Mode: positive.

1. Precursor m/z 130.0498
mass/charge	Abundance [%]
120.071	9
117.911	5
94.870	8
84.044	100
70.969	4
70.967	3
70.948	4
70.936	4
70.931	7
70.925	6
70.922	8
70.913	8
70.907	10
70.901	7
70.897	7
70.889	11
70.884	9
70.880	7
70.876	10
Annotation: Composition C5H8NO3+; not identified further. Class: Carboxylic acids and derivatives. tR 313 s.
Peaks:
84.044: C4H6NO+
Structure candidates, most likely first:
Pyroglutamic acid, O=C1CCC(C(=O)O)N1 as [M+H]+: 0.04
4-hydroxy-2,3-dihydro-1H-pyrrole-2-carboxylic acid, O=C(O)C1CC(O)=CN1 as [M+H]+: 0.04
3,4-dihydro-2H-1,4-oxazine-3-carboxylic acid, O=C(O)C1COC=CN1 as [M+H]+: 0.04
glutamic acid, NC(CCC(=O)O)C(=O)O as [M+H-H2O]+: 0.04
other: 0.84

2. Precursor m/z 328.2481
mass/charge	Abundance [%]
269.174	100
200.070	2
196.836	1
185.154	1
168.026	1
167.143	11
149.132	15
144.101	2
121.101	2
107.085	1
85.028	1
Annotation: Composition C18H34NO4+; not identified further. Class: Fatty Acyls. tR 513 s.
Peaks:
149.132: C11H17+
167.143: C11H19O+
269.174: C15H25O4+

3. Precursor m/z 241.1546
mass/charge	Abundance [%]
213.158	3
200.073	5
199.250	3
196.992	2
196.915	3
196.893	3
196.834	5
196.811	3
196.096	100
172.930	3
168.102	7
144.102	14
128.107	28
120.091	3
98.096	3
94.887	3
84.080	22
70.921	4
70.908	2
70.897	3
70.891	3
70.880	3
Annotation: Composition C12H21N2O3+; not identified further. tR 82 s.
Peaks:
84.080: C5H10N+
128.107: C7H14NO+
144.102: C7H14NO2+
168.102: C9H14NO2+
196.096: C10H14NO3+

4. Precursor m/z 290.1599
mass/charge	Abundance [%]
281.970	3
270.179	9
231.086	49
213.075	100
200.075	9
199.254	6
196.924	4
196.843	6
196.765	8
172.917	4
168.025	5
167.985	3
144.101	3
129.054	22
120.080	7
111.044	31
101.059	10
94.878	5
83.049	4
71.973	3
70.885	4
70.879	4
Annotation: Composition C13H24NO6+; not identified further. Class: Fatty Acyls. tR 124 s.
Peaks:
101.059: C5H9O2+
111.044: C6H7O2+
120.080: C8H10N+
129.054: C6H9O3+
213.075: C10H13O5+
231.086: C10H15O6+

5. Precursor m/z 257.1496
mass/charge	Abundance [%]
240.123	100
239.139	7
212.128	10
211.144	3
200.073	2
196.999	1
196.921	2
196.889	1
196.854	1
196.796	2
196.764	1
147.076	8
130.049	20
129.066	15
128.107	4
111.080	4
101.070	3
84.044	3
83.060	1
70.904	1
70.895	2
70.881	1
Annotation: Likely formula C12H20N2O4 ([M+H]+, ion C12H21N2O4+). Class: Carboxylic acids and derivatives. tR 343 s.
Peaks:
128.107: C7H14NO+
129.066: C5H9N2O2+
130.049: C5H8NO3+
147.076: C5H11N2O3+
212.128: C11H18NO3+
239.139: C12H19N2O3+
240.123: C12H18NO4+

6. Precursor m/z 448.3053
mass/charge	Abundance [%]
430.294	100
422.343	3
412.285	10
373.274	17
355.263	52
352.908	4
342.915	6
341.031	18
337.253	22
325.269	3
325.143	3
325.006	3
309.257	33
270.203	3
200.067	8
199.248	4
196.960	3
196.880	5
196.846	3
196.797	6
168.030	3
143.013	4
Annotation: Likely formula C26H41NO5 ([M+H]+, ion C26H42NO5+). Class: Steroids and steroid derivatives. tR 546 s.
Peaks:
309.257: C23H33+
337.253: C24H33O+
355.263: C24H35O2+
373.274: C24H37O3+
430.294: C26H40NO4+
Structure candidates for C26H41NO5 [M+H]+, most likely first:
CC(CCC(=O)NCC(=O)O)C1CCC2C3CCC4CC(O)CCC4(C)C3CC(=O)C12C (in silico): 0.18
other: 0.82

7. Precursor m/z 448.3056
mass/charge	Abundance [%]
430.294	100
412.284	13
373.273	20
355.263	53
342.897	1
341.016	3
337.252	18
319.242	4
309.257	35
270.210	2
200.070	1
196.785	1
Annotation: Composition C26H42NO5+; not identified further. Class: Steroids and steroid derivatives. tR 544 s.
Peaks:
309.257: C23H33+
319.242: C24H31+
337.252: C24H33O+
355.263: C24H35O2+
373.273: C24H37O3+
412.284: C26H38NO3+
430.294: C26H40NO4+

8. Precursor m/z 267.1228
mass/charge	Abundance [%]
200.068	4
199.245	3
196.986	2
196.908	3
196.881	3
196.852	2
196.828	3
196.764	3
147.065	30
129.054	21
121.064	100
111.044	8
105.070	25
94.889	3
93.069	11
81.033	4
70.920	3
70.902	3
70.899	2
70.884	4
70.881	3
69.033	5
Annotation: Composition C14H19O5+; not identified further. tR 570 s.
Peaks:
69.033: C4H5O+
81.033: C5H5O+
93.069: C7H9+
105.070: C8H9+
111.044: C6H7O2+
121.064: C8H9O+
129.054: C6H9O3+
147.065: C6H11O4+

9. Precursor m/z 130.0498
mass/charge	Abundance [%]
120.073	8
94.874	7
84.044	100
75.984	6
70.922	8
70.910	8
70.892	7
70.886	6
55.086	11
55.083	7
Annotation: Likely formula C5H7NO3 ([M+H]+, ion C5H8NO3+). tR 69 s.
Peaks:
84.044: C4H6NO+
Structure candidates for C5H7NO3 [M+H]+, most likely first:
Pyroglutamic acid, O=C1CCC(C(=O)O)N1: 0.16
other: 0.84

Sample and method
Organism or sample type: Homo sapiens
MS platform: LTQ Orbitrap
This injection: method: positive ionization, DDA, LTQ Orbitrap; treatment: bilberry (Vaccinium myrtillus) supplement; time: 240 min; material: urine
Title: FBMN Bilberry Blueberry Intervention Human Trial Urine
